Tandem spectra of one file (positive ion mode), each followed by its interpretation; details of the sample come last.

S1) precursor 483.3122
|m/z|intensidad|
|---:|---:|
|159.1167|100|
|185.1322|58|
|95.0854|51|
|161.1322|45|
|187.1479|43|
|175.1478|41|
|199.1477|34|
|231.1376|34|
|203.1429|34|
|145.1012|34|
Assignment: Ion formula C30H43O5+; adduct and structure open. RT 5.4 min.
Assigned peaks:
  95.0854 C7H11+
  145.1012 C11H13+
  159.1167 C12H15+
  161.1322 C12H17+
  175.1478 C13H19+
  185.1322 C14H17+
  187.1479 C14H19+
  199.1477 C15H19+
  203.1429 C14H19O+
  231.1376 C15H19O2+

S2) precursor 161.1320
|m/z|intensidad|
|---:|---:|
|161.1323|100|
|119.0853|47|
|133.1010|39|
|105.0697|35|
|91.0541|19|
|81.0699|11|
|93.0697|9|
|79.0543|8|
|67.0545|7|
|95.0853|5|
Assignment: Ion formula C12H17+; adduct and structure open. RT 5.3 min.
Assigned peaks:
  67.0545 C5H7+
  79.0543 C6H7+
  81.0699 C6H9+
  91.0541 C7H7+
  93.0697 C7H9+
  95.0853 C7H11+
  105.0697 C8H9+
  119.0853 C9H11+
  133.1010 C10H13+
  161.1323 C12H17+ precursor

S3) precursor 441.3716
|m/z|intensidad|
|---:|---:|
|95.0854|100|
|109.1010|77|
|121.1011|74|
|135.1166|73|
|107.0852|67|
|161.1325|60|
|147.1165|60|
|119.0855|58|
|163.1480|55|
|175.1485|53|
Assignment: Ion formula C30H49O2+; adduct and structure open. Class: Prenol lipids. RT 5.4 min.
Assigned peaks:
  95.0854 C7H11+
  107.0852 C8H11+
  109.1010 C8H13+
  119.0855 C9H11+
  121.1011 C9H13+
  135.1166 C10H15+
  147.1165 C11H15+
  161.1325 C12H17+
  163.1480 C12H19+
  175.1485 C13H19+

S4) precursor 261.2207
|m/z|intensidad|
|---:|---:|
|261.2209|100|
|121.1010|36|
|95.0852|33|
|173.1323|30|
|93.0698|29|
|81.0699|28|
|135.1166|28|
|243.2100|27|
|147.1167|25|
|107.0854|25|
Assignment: Ion formula C18H29O+; adduct and structure open. RT 5.4 min.
Assigned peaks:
  81.0699 C6H9+
  93.0698 C7H9+
  95.0852 C7H11+
  107.0854 C8H11+
  121.1010 C9H13+
  135.1166 C10H15+
  147.1167 C11H15+
  173.1323 C13H17+
  243.2100 C18H27+
  261.2209 C18H29O+ precursor

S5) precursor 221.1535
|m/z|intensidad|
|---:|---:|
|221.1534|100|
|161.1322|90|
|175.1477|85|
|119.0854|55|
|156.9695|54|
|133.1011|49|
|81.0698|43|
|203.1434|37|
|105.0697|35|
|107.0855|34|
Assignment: Ion formula C14H21O2+; adduct and structure open. RT 5.4 min.
Assigned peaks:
  81.0698 C6H9+
  105.0697 C8H9+
  107.0855 C8H11+
  119.0854 C9H11+
  133.1011 C10H13+
  161.1322 C12H17+
  175.1477 C13H19+
  203.1434 C14H19O+
  221.1534 C14H21O2+ precursor

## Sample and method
Organism: Mus musculus
Mass spectrometer: Q Exactive
This injection: method: C18 reverse phase, positive mode, Q Exactive; material: stool; latitude and longitude as deposited: 42.06 N, 87.67 W; extract: methanol-water (1:1); sleep: ad libitum; treatment: MV; time: pre sleep deprivation; strain: C57BL/6N
Project: ONR Primary - Stool
Tags: sleep, GNPS, ONR, Stool, Metabolomics
Repository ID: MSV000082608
